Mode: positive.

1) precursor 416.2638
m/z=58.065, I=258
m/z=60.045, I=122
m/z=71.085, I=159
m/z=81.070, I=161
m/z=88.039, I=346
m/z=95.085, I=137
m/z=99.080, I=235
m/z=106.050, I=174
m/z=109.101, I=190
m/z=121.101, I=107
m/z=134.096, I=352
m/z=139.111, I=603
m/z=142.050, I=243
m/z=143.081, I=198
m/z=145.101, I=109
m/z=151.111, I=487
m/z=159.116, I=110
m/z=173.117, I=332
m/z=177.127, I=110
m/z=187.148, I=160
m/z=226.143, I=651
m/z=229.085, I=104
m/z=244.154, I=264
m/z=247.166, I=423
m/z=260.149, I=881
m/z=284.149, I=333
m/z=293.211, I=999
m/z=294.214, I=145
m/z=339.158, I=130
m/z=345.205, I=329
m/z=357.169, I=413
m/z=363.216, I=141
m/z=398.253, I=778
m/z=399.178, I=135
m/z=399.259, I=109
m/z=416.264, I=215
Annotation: C21H38NO7+; most likely C21H37NO7 as [M+H]+. No structure assigned. Estimated probability 0.82. Retention time: 4.2 min.
Peak formulas, by exact mass: m/z 58.065 C3H8N+; m/z 60.045 C2H6NO+; m/z 71.085 C5H11+; m/z 81.070 C6H9+; m/z 88.039 C3H6NO2+; m/z 95.085 C7H11+; m/z 99.080 C6H11O+; m/z 106.050 C3H8NO3+; m/z 109.101 C8H13+; m/z 134.096 C9H12N+; m/z 139.111 C9H15O+; m/z 142.050 C6H8NO3+; m/z 145.101 C11H13+; m/z 151.111 C10H15O+; m/z 159.116 C12H15+; m/z 173.117 C9H17O3+; m/z 177.127 C12H17O+; m/z 187.148 C14H19+; m/z 226.143 C12H20NO3+; m/z 244.154 C12H22NO4+; m/z 260.149 C12H22NO5+; m/z 284.149 C14H22NO5+; m/z 293.211 C18H29O3+; m/z 345.205 C21H29O4+; m/z 363.216 C21H31O5+; m/z 398.253 C21H36NO6+; m/z 416.264 C21H38NO7+ precursor

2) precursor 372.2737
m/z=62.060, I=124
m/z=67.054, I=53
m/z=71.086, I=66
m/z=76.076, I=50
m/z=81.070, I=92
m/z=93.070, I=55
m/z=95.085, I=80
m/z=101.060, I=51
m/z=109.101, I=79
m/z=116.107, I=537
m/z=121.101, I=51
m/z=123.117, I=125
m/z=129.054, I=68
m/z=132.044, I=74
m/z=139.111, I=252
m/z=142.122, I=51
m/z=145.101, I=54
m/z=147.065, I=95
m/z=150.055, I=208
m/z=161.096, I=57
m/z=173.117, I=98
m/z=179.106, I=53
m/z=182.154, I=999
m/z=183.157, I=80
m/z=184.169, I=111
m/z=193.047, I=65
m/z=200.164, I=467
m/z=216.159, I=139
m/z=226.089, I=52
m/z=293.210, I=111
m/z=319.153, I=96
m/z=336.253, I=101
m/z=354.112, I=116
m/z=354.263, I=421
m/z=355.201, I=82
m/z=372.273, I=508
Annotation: C20H38NO5+; most likely C20H37NO5 as [M+H]+. No structure assigned. Estimated probability 0.80. Retention time: 4.2 min.
Peak formulas, by exact mass: m/z 62.060 C2H8NO+; m/z 67.054 C5H7+; m/z 71.086 C5H11+; m/z 76.076 C3H10NO+; m/z 81.070 C6H9+; m/z 93.070 C7H9+; m/z 95.085 C7H11+; m/z 101.060 C5H9O2+; m/z 109.101 C8H13+; m/z 116.107 C6H14NO+; m/z 123.117 C9H15+; m/z 129.054 C6H9O3+; m/z 132.044 C8H6NO+; m/z 139.111 C9H15O+; m/z 142.122 C8H16NO+; m/z 145.101 C11H13+; m/z 147.065 C6H11O4+; m/z 150.055 C8H8NO2+; m/z 161.096 C11H13O+; m/z 173.117 C9H17O3+; m/z 179.106 C11H15O2+; m/z 182.154 C11H20NO+; m/z 184.169 C11H22NO+; m/z 200.164 C11H22NO2+; m/z 216.159 C11H22NO3+; m/z 293.210 C18H29O3+; m/z 336.253 C20H34NO3+; m/z 354.263 C20H36NO4+; m/z 372.273 C20H38NO5+ precursor

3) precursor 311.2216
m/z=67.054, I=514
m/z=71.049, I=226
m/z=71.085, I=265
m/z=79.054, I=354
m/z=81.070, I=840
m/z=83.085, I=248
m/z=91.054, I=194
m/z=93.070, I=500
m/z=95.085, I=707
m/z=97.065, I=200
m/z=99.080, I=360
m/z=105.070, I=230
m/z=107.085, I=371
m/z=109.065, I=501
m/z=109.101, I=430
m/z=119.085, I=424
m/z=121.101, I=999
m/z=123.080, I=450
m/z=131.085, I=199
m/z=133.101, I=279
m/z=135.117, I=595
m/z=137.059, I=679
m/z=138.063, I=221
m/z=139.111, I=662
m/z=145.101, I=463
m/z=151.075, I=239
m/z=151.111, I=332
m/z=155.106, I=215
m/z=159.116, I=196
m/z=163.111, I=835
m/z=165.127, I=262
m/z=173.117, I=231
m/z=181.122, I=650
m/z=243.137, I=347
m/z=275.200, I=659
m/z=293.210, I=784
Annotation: Ion formula C18H31O4+; adduct and structure open. Estimated probability 1.00. Retention time: 4.3 min.
Peak formulas, by exact mass: m/z 67.054 C5H7+; m/z 71.049 C4H7O+; m/z 71.085 C5H11+; m/z 79.054 C6H7+; m/z 81.070 C6H9+; m/z 83.085 C6H11+; m/z 91.054 C7H7+; m/z 93.070 C7H9+; m/z 95.085 C7H11+; m/z 97.065 C6H9O+; m/z 99.080 C6H11O+; m/z 105.070 C8H9+; m/z 107.085 C8H11+; m/z 109.065 C7H9O+; m/z 109.101 C8H13+; m/z 119.085 C9H11+; m/z 123.080 C8H11O+; m/z 131.085 C10H11+; m/z 133.101 C10H13+; m/z 135.117 C10H15+; m/z 137.059 C8H9O2+; m/z 139.111 C9H15O+; m/z 145.101 C11H13+; m/z 151.075 C9H11O2+; m/z 151.111 C10H15O+; m/z 155.106 C9H15O2+; m/z 159.116 C12H15+; m/z 163.111 C11H15O+; m/z 165.127 C11H17O+; m/z 173.117 C9H17O3+; m/z 181.122 C11H17O2+; m/z 275.200 C18H27O2+; m/z 293.210 C18H29O3+

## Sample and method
Sample origin: Alternaria
Instrument: Q Exactive
Run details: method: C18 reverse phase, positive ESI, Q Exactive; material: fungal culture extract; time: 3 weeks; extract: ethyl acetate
Data set: Chemical and Genetic Fungal Diversity
Keywords: LCMS, ALTERNARIA
